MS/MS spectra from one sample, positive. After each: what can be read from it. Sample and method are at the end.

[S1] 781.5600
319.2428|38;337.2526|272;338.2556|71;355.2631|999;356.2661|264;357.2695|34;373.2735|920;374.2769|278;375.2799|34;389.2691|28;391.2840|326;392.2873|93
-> Composition C48H77O8+; not identified further. Likely class: Steroids and steroid derivatives. Estimated probability 1.00. It comes off at 360 s.
Assigned peaks: m/z 337.2526 C24H33O+ | m/z 355.2631 C24H35O2+ | m/z 373.2735 C24H37O3+ | m/z 391.2840 C24H39O4+

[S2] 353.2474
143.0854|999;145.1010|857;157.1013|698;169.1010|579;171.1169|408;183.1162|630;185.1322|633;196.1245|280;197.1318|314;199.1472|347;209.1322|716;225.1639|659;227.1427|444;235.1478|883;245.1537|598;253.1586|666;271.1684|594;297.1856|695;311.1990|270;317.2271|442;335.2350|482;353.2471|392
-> Composition C24H33O2+; not identified further. Likely class: Steroids and steroid derivatives. Estimated probability 1.00. It comes off at 323 s.
Assigned peaks: m/z 143.0854 C11H11+ | m/z 145.1010 C11H13+ | m/z 157.1013 C12H13+ loss of C12H20O2 | m/z 169.1010 C13H13+ loss of C11H20O2 | m/z 171.1169 C13H15+ loss of C11H18O2 | m/z 183.1162 C14H15+ loss of C10H18O2 | m/z 185.1322 C14H17+ loss of C10H16O2 | m/z 196.1245 C15H16+• | m/z 197.1318 C15H17+ loss of C9H16O2 | m/z 209.1322 C16H17+ loss of C8H16O2 | m/z 225.1639 C17H21+ loss of C7H12O2 | m/z 227.1427 C16H19O+ loss of C8H14O | m/z 235.1478 C18H19+ loss of C6H14O2 | m/z 245.1537 C16H21O2+ loss of C8H12 | m/z 253.1586 C18H21O+ loss of C6H12O | m/z 297.1856 C20H25O2+ loss of C4H8 | m/z 317.2271 C24H29+ loss of 2 H2O | m/z 353.2471 C24H33O2+ (precursor)

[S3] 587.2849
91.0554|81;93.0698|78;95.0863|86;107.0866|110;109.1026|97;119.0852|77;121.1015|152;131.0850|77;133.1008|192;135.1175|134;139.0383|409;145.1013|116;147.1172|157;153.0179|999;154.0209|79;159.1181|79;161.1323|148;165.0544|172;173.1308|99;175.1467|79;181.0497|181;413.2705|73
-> Composition C32H43O10+; not identified further. Estimated probability 0.92. It comes off at 419 s.
Assigned peaks: m/z 93.0698 C7H9+ | m/z 95.0863 C7H11+ | m/z 107.0866 C8H11+ | m/z 119.0852 C9H11+ | m/z 121.1015 C9H13+ | m/z 131.0850 C10H11+ | m/z 133.1008 C10H13+ | m/z 135.1175 C10H15+ | m/z 139.0383 C7H7O3+ | m/z 145.1013 C11H13+ | m/z 147.1172 C11H15+ | m/z 153.0179 C7H5O4+ | m/z 161.1323 C12H17+ | m/z 165.0544 C9H9O3+ | m/z 181.0497 C9H9O4+ | m/z 413.2705 C26H37O4+ loss of C6H6O6

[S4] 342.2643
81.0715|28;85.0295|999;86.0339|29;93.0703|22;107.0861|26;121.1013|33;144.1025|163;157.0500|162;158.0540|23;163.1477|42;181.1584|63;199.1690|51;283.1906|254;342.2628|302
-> Level 3: CAR 12:1 | C19H35NO4 | [M+H]+. The chain is known only by its carbons and double bonds. It comes off at 321 s.
Assigned peaks: m/z 85.0295 C4H5O2+ | m/z 144.1025 C7H14NO2+ loss of C12H22O2 | m/z 157.0500 C7H9O4+ loss of C12H27N | m/z 163.1477 C12H19+ loss of C7H17NO4 | m/z 181.1584 C12H21O+ loss of C7H15NO3 | m/z 199.1690 C12H23O2+ loss of C7H13NO2 | m/z 283.1906 C16H27O4+ loss of C3H9N | m/z 342.2628 C19H36NO4+ (precursor)

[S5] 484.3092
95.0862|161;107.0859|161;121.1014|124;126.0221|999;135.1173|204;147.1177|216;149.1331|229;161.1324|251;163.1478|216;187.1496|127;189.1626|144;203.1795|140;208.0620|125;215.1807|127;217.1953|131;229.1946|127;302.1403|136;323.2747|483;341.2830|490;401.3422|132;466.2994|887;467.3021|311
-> [M+H]+, C26H45NO5S, C(CNC(=O)CCC(C)C1CCC2C3CCC4CC(O)CCC4(C)C3CCC12C)S(=O)(=O)O, Taurolithocholic acid [level 2] Ambiguous: CC(CCC(=O)NCCS(=O)(=O)O)C1CCC2C3CCC4CCCCC4(C)C3CC(O)C12C fits too. Class: Lipids and lipid-like molecules > Steroids and steroid derivatives. It comes off at 372 s.
Assigned peaks: m/z 107.0859 C8H11+ | m/z 121.1014 C9H13+ | m/z 126.0221 C2H8NO3S+ | m/z 135.1173 C10H15+ | m/z 147.1177 C11H15+ | m/z 149.1331 C11H17+ | m/z 161.1324 C12H17+ | m/z 163.1478 C12H19+ | m/z 203.1795 C15H23+ | m/z 215.1807 C16H23+ | m/z 217.1953 C16H25+ | m/z 229.1946 C17H25+ | m/z 323.2747 C24H35+ loss of C2H11NO5S | m/z 341.2830 C24H37O+ loss of C2H9NO4S | m/z 466.2994 C26H44NO4S+ loss of H2O

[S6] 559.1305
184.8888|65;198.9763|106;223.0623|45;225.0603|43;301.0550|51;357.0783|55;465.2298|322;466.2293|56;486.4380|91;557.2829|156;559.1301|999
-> Not annotated. It comes off at 516 s.

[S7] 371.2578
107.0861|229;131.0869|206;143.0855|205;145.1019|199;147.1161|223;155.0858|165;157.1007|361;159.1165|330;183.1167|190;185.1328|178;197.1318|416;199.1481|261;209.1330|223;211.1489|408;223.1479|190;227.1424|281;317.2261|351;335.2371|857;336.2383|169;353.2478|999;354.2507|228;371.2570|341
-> Composition C24H35O3+; not identified further. Likely class: Steroids and steroid derivatives. Estimated probability 1.00. It comes off at 324 s.
Assigned peaks: m/z 107.0861 C8H11+ | m/z 143.0855 C11H11+ | m/z 145.1019 C11H13+ | m/z 147.1161 C11H15+ | m/z 155.0858 C12H11+ | m/z 157.1007 C12H13+ | m/z 159.1165 C12H15+ | m/z 183.1167 C14H15+ loss of C10H20O3 | m/z 185.1328 C14H17+ loss of C10H18O3 | m/z 197.1318 C15H17+ loss of C9H18O3 | m/z 199.1481 C15H19+ loss of C9H16O3 | m/z 209.1330 C16H17+ loss of C8H18O3 | m/z 211.1489 C16H19+ loss of C8H16O3 | m/z 223.1479 C17H19+ loss of C7H16O3 | m/z 227.1424 C16H19O+ loss of C8H16O2 | m/z 317.2261 C24H29+ loss of 3 H2O | m/z 335.2371 C24H31O+ loss of 2 H2O | m/z 353.2478 C24H33O2+ loss of H2O | m/z 371.2570 C24H35O3+ (precursor)

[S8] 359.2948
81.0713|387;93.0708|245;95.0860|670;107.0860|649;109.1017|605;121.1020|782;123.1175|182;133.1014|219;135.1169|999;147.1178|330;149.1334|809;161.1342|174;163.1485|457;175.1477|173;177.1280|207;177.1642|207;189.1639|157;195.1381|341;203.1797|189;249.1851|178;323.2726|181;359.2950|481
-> Composition C24H39O2+; not identified further. Likely class: Steroids and steroid derivatives. Estimated probability 1.00. It comes off at 429 s.
Assigned peaks: m/z 93.0708 C7H9+ | m/z 95.0860 C7H11+ | m/z 107.0860 C8H11+ | m/z 109.1017 C8H13+ | m/z 121.1020 C9H13+ | m/z 123.1175 C9H15+ | m/z 133.1014 C10H13+ | m/z 135.1169 C10H15+ | m/z 147.1178 C11H15+ | m/z 149.1334 C11H17+ | m/z 163.1485 C12H19+ loss of C12H20O2 | m/z 175.1477 C13H19+ loss of C11H20O2 | m/z 177.1280 C12H17O+ loss of C12H22O | m/z 177.1642 C13H21+ loss of C11H18O2 | m/z 189.1639 C14H21+ loss of C10H18O2 | m/z 195.1381 C12H19O2+ loss of C12H20 | m/z 203.1797 C15H23+ loss of C9H16O2 | m/z 249.1851 C16H25O2+ loss of C8H14 | m/z 323.2726 C24H35+ loss of 2 H2O | m/z 359.2950 C24H39O2+ (precursor)

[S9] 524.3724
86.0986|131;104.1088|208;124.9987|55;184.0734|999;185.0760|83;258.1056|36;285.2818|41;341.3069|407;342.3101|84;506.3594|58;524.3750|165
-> Lipid LPC 18:0 (C26H54NO7P, [M+H]+), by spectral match. The spectrum gives chain length, not branching or attachment site. Class: lysophosphatidylcholine. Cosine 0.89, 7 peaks. It comes off at 427 s.
Assigned peaks: m/z 184.0734 C5H15NO4P+ | m/z 341.3069 C24H39N+• | m/z 506.3594 C26H53NO6P+ loss of H2O | m/z 524.3750 C26H55NO7P+ (precursor)

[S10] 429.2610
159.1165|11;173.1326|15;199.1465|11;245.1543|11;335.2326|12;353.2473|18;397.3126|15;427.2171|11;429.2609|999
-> Composition C24H38NaO5+; not identified further. Estimated probability 0.97. It comes off at 324 s.
Assigned peaks: m/z 159.1165 C12H15+ | m/z 173.1326 C13H17+ | m/z 245.1543 C16H21O2+ loss of C8H17NaO3 | m/z 353.2473 C24H33O2+ loss of H5NaO3 | m/z 429.2609 C24H38NaO5+ (precursor)

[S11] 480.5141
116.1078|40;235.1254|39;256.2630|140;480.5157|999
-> Composition C32H66NO+; not identified further. Estimated probability 0.98. It comes off at 651 s.
Assigned peaks: m/z 116.1078 C6H14NO+ | m/z 256.2630 C16H34NO+ | m/z 480.5157 C32H66NO+ (precursor)
Ranked candidates for C32H65NO [M+H]+: 33% N-hexadecylhexadecanamide, CCCCCCCCCCCCCCCCNC(=O)CCCCCCCCCCCCCCC | 5% 2-ethyl-N-hexadecyltetradecanamide, CCCCCCCCCCCCCCCCNC(=O)C(CC)CCCCCCCCCCCC | 62% something else

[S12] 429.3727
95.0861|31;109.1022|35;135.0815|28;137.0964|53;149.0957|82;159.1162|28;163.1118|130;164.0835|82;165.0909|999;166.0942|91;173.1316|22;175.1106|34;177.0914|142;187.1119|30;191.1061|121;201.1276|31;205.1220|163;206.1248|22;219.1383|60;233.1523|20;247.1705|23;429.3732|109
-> Composition C29H49O2+; not identified further. Likely class: Prenol lipids. Estimated probability 0.96. It comes off at 652 s.
Assigned peaks: m/z 137.0964 C9H13O+ | m/z 149.0957 C10H13O+ | m/z 163.1118 C11H15O+ | m/z 165.0909 C10H13O2+ | m/z 177.0914 C11H13O2+ | m/z 191.1061 C12H15O2+ | m/z 205.1220 C13H17O2+ | m/z 219.1383 C14H19O2+ | m/z 429.3732 C29H49O2+ (precursor)

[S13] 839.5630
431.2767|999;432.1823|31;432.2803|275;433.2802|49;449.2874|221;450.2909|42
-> Composition C48H80NaO10+; not identified further. Likely class: Steroids and steroid derivatives. Estimated probability 1.00. It comes off at 307 s.
Assigned peaks: m/z 431.2767 C24H40NaO5+ | m/z 433.2802 C22H41O8+ | m/z 449.2874 C24H42NaO6+

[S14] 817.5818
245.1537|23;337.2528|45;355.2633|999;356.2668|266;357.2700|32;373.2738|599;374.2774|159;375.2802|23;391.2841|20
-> Composition C48H81O10+; not identified further. Likely class: Steroids and steroid derivatives. Estimated probability 1.00. It comes off at 340 s.
Assigned peaks: m/z 337.2528 C24H33O+ | m/z 355.2633 C24H35O2+ | m/z 373.2738 C24H37O3+

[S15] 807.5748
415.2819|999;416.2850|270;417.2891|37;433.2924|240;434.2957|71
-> Composition C48H80NaO8+; not identified further. Likely class: Steroids and steroid derivatives. Estimated probability 1.00. It comes off at 376 s.
Assigned peaks: m/z 415.2819 C24H40NaO4+ | m/z 433.2924 C24H42NaO5+

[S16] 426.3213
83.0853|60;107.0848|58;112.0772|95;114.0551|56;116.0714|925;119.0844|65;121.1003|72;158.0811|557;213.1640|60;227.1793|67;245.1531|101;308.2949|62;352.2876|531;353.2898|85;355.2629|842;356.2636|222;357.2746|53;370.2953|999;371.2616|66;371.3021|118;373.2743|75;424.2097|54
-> Composition C24H44NO5+; not identified further. Likely class: Steroids and steroid derivatives. Estimated probability 0.94. It comes off at 343 s.
Assigned peaks: m/z 83.0853 C6H11+ | m/z 107.0848 C8H11+ | m/z 158.0811 C7H12NO3+ | m/z 213.1640 C16H21+ | m/z 227.1793 C17H23+ loss of C7H21NO5 | m/z 308.2949 C20H38NO+ loss of C4H6O4 | m/z 355.2629 C24H35O2+ loss of H9NO3 | m/z 370.2953 C21H40NO4+ loss of C3H4O | m/z 373.2743 C24H37O3+ loss of 2 H2O + NH3

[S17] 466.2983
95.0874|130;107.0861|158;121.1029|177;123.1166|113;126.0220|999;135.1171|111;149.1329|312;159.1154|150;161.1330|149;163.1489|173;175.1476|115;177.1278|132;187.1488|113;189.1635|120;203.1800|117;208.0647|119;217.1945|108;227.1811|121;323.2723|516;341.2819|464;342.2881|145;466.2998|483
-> Composition C26H44NO4S+; not identified further. Likely class: Steroids and steroid derivatives. Estimated probability 1.00. It comes off at 369 s.
Assigned peaks: m/z 107.0861 C8H11+ | m/z 123.1166 C9H15+ | m/z 126.0220 C2H8NO3S+ | m/z 135.1171 C10H15+ | m/z 149.1329 C11H17+ | m/z 161.1330 C12H17+ | m/z 163.1489 C12H19+ | m/z 175.1476 C13H19+ | m/z 177.1278 C12H17O+ | m/z 187.1488 C14H19+ | m/z 189.1635 C14H21+ | m/z 203.1800 C15H23+ | m/z 208.0647 C7H14NO4S+ | m/z 217.1945 C16H25+ | m/z 466.2998 C26H44NO4S+ (precursor)

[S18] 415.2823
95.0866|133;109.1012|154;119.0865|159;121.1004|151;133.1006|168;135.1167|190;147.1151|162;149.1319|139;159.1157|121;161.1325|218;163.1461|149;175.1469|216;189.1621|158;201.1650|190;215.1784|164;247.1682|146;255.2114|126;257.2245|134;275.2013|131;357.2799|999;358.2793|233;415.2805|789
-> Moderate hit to ChenoDeoxyCholic acid, CC(CCC(=O)O)C1CCC2C3C(O)CC4CC(O)CCC4(C)C3CCC12C; C24H40O4 as [M+Na]+. The formula is firmer than the structure. Ambiguous: CC(CCC(=O)O)C1CCC2C3CCC4C(O)C(O)CCC4(C)C3CCC12C fits too. (Lipids and lipid-like molecules > Steroids and steroid derivatives) May be an in-source fragment of S15. It comes off at 376 s.
Assigned peaks: m/z 95.0866 C7H11+ | m/z 109.1012 C8H13+ | m/z 119.0865 C9H11+ | m/z 121.1004 C9H13+ | m/z 133.1006 C10H13+ | m/z 135.1167 C10H15+ | m/z 149.1319 C11H17+ | m/z 161.1325 C12H17+ | m/z 201.1650 C15H21+ | m/z 247.1682 C14H24NaO2+ loss of C10H16O2 | m/z 275.2013 C18H27O2+ loss of C6H13NaO2 | m/z 357.2799 C24H37O2+ loss of H3NaO2 | m/z 415.2805 C24H40NaO4+ (precursor)

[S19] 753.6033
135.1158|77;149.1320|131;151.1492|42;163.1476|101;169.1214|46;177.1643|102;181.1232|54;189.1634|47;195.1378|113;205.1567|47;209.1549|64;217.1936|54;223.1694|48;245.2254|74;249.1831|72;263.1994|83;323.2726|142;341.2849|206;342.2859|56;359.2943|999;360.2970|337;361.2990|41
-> Composition C48H81O6+; not identified further. Likely class: Steroids and steroid derivatives. Estimated probability 1.00. It comes off at 431 s.
Assigned peaks: m/z 149.1320 C11H17+ | m/z 151.1492 C11H19+ | m/z 163.1476 C12H19+ | m/z 177.1643 C13H21+ | m/z 181.1232 C11H17O2+ | m/z 189.1634 C14H21+ | m/z 195.1378 C12H19O2+ | m/z 209.1549 C13H21O2+ | m/z 223.1694 C14H23O2+ | m/z 323.2726 C24H35+ | m/z 341.2849 C24H37O+ | m/z 359.2943 C24H39O2+

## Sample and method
Source: Kyphosus cinerascens
Instrument: maXis
Preparation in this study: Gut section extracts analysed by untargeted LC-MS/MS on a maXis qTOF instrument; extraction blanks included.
Run details: treatment: wild diet; setting: wild-caught; material: gut (foregut or midgut)
Title: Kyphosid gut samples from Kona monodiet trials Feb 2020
Tags: fish, seaweed, digestion, metabolomics
